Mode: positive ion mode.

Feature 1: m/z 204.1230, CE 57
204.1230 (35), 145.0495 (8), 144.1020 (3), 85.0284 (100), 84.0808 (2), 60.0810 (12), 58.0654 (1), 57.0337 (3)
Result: C9H17NO4, seen as [M+H]+. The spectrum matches Acetylcarnitine, C(C(CC(=O)[O-])OC(C)=O)[N+](C)(C)C (MSI level 2). In shorthand, CAR 2:0. (Fatty Acyls). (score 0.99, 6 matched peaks). It comes off at 7.0 min.
Fragment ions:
- 57.0337 = C3H5O+
- 58.0654 = C3H8N+ dimethyliminium
- 60.0810 = C3H10N+ protonated trimethylamine
- 84.0808 = C5H10N+
- 85.0284 = C4H5O2+ acylcarnitine marker
- 144.1020 = C7H14NO2+ (loss of C2H4O2)
- 145.0495 = C6H9O4+ (loss of C3H9N)
- 204.1230 = C9H18NO4+ precursor

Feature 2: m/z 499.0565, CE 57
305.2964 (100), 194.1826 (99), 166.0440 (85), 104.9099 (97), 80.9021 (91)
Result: No annotation. It comes off at 6.9 min.

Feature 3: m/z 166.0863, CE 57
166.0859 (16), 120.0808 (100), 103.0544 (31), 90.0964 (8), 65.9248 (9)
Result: C9H12NO2+; most likely C9H11NO2 as [M+H]+. No structure assigned. It comes off at 7.0 min.
Fragment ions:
- 103.0544 = C8H7+ (loss of CH5NO2)
- 120.0808 = C8H10N+ (loss of CH2O2)
- 166.0859 = C9H12NO2+ precursor
Chance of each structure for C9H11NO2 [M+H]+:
- Phenylalanine, NC(Cc1ccccc1)C(=O)O 32%
- Atrolactamide, CC(O)(C(N)=O)c1ccccc1 5%
- not listed 63%

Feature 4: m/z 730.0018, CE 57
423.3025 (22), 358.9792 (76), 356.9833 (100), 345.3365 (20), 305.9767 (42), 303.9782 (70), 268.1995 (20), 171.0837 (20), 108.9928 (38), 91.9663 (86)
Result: Not annotated. It comes off at 6.9 min.

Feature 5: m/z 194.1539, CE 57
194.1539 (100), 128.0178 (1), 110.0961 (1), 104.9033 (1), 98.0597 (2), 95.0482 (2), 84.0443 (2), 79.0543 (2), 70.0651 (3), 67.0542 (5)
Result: The ion is C12H20NO+. It comes off at 6.9 min.
Fragment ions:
- 67.0542 = C5H7+
- 70.0651 = C4H8N+
- 79.0543 = C6H7+
- 84.0443 = C4H6NO+
- 95.0482 = C6H7O+ (loss of C6H13N)
- 98.0597 = C5H8NO+ (loss of C7H12)
- 110.0961 = C7H12N+ (loss of C5H8O)
- 194.1539 = C12H20NO+ precursor
Chance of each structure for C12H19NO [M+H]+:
- 1-azatricyclo[7.3.1.05,13]tridecan-2-one, O=C1CCC2CCCC3CCCN1C32 24%
- C=CCC1CCCC(=O)N2CCCC12 11%
- 1,8,8-trimethyl-4-(methylamino)bicyclo[3.2.1]oct-3-en-2-one, CNC1=CC(=O)C2(C)CCC1C2(C)C 8%
- not listed 57%

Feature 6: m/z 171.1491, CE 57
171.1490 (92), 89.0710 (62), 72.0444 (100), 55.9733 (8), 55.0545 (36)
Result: C9H19N2O+; most likely C9H18N2O as [M+H]+. No structure assigned. It comes off at 7.0 min.
Fragment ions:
- 55.0545 = C4H7+
- 72.0444 = C3H6NO+ (loss of C6H13N)
- 89.0710 = C3H9N2O+ (loss of C6H10)
- 171.1490 = C9H19N2O+ precursor
Chance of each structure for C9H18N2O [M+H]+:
- 3-Cyclohexyl-1,1-dimethylurea, CN(C)C(=O)NC1CCCCC1 29%
- N,N,4,4,6-pentamethyl-5,6-dihydro-1,3-oxazin-2-amine, CC1CC(C)(C)N=C(N(C)C)O1 4%
- not listed 67%

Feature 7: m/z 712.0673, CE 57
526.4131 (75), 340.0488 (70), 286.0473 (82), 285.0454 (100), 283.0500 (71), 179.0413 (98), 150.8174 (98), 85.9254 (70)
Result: No confident match or formula. It comes off at 6.9 min.

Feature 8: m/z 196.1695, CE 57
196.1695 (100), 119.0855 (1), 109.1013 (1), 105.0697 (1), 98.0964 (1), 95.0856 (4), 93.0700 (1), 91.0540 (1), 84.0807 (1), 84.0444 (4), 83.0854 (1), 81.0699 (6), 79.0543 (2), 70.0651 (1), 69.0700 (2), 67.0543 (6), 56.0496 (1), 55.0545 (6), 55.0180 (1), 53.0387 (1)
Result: C12H22NO+; most likely C12H21NO as [M+H]+. No structure assigned. It comes off at 6.9 min.
Fragment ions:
- 53.0387 = C4H5+
- 55.0180 = C3H3O+
- 55.0545 = C4H7+
- 56.0496 = C3H6N+
- 67.0543 = C5H7+
- 69.0700 = C5H9+
- 70.0651 = C4H8N+
- 79.0543 = C6H7+
- 81.0699 = C6H9+
- 83.0854 = C6H11+
- 84.0444 = C4H6NO+
- 84.0807 = C5H10N+
- 91.0540 = C7H7+
- 93.0700 = C7H9+
- 95.0856 = C7H11+
- 98.0964 = C6H12N+ (loss of C6H10O)
- 105.0697 = C8H9+ (loss of C4H13NO)
- 109.1013 = C8H13+ (loss of C4H9NO)
- 119.0855 = C9H11+ (loss of C3H11NO)
- 196.1695 = C12H22NO+ precursor
Chance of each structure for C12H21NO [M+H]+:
- 5-[(E)-oct-1-enyl]pyrrolidin-2-one, CCCCCCC=CC1CCC(=O)N1 17%
- not listed 83%

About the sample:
Organism or sample type: Homo sapiens; Rickettsia parkeri
Instrument: Thermo Q Exactive HF hybrid Orbitrap
Time: 4 days
Treatment: Rickettsia parkeri infection
Strain: A549
Material: A549 cells
Sample: genotype: Rickettsia parkeri & human
Study: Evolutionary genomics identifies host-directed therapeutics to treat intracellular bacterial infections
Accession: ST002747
